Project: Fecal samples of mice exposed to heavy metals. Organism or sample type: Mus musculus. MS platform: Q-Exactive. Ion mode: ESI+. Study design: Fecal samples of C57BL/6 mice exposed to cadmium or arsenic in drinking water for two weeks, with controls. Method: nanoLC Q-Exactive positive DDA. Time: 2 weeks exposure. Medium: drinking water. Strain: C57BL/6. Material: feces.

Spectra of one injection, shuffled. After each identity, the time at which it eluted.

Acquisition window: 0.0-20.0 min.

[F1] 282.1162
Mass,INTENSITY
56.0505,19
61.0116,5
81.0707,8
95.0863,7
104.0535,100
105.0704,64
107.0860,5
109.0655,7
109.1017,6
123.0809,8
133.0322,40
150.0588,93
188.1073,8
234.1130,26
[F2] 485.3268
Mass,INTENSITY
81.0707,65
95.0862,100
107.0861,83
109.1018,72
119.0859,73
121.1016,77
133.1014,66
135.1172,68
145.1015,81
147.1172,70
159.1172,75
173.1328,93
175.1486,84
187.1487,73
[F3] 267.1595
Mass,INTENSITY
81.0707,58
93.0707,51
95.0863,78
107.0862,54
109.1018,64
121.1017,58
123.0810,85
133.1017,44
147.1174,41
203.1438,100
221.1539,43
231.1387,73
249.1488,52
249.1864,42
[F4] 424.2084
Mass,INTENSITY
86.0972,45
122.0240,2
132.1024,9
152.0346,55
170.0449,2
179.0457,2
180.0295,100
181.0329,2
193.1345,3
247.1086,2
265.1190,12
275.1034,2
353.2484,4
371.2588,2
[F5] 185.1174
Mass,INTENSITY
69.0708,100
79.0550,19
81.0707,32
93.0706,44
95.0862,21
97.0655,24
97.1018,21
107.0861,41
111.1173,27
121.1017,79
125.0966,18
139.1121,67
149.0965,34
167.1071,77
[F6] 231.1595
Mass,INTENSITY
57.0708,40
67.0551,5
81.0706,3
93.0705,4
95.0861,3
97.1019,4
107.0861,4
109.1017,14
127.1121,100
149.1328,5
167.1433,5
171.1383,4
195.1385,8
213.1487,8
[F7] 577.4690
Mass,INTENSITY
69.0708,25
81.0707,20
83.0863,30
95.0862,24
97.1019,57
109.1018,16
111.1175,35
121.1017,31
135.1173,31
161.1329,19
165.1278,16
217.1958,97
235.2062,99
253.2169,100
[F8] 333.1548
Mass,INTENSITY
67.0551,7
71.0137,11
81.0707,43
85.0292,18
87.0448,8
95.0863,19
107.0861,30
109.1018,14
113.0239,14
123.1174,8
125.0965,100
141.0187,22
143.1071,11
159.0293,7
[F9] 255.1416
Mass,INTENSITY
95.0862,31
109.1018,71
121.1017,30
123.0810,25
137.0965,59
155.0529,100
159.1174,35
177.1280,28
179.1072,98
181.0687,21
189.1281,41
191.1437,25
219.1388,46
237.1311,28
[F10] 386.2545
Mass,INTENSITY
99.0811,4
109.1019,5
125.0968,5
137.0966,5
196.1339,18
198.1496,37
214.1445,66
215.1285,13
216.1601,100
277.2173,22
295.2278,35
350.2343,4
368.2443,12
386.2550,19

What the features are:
F1 (282.1162): Main product ions: 150.0588 C5H12NO2S+, 104.0535 C4H10NS+. C14H20NO3S+; most likely C14H19NO3S as [M+H]+. No structure assigned. Class: Carboxylic acids and derivatives. Retention time: 12.8 min.
F2 (485.3268): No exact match. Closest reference: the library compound, CC1(C(=O)O)CCC2(C)CCC3(C)C(=C2C1)CC(=O)C1C2(C)CCC(=O)C(C)(C)C2CCC13C ([M+H]+ 469.3312), shifted by +15.9949 (+O). Ion C30H45O5+, neutral C30H44O5. Most simply an extra oxygen (hydroxylated or oxidized form), position undetermined. The scaffold is a hypothesis. Retention time: 13.4 min.
F3 (267.1595): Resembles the [M+H-H2O]+ spectrum of artemisinin (CC1CCC2C(C)C(=O)OC3OC4(C)CCC1C32OO4, m/z 265.1434); the precursor differs by +H2. Ion formula C15H23O4+. The link is tentative. Retention time: 13.7 min.
F4 (424.2084): C20H30N3O7+; most likely C20H29N3O7 as [M+H]+. No structure assigned. Class: Carboxylic acids and derivatives. Retention time: 12.8 min.
F5 (185.1174): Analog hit: 10-Hydroxydecanoic acid | O=C(O)CCCCCCCCCO | [M+H-H2O]+ | delta +13.9793 | +O -H2. Ion formula C10H17O3+. The scaffold is a hypothesis. Retention time: 12.1 min.
F6 (231.1595): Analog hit: MG 8:0 | [M+H]+ | delta +12.0000 | +C. Ion C12H23O4+, neutral C12H22O4. Treat the relationship as a lead only. Retention time: 13.8 min.
F7 (577.4690): Composition C32H65O8+; not identified further. Retention time: 13.3 min.
Ranked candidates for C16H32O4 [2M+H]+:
10,16-dihydroxyhexadecanoic acid, O=C(O)CCCCCCCCC(O)CCCCCCO (19%)
9,16-dihydroxy-palmitic acid, O=C(O)CCCCCCCC(O)CCCCCCCO (8%)
11,16-dihydroxyhexadecanoic acid, O=C(O)CCCCCCCCCC(O)CCCCCO (5%)
6,16-dihydroxyhexadecanoic acid, O=C(O)CCCCC(O)CCCCCCCCCCO (4%)
7,16-dihydroxyhexadecanoic acid, O=C(O)CCCCCC(O)CCCCCCCCCO (3%)
not listed (61%)
F8 (333.1548): Tentative composition C15H25O8+. Retention time: 12.1 min.
F9 (255.1416): Composition C14H23O2S+; not identified further. Retention time: 13.7 min.
F10 (386.2545): C20H36NO6+; most likely C20H35NO6 as [M+H]+. No structure assigned. Retention time: 13.2 min.
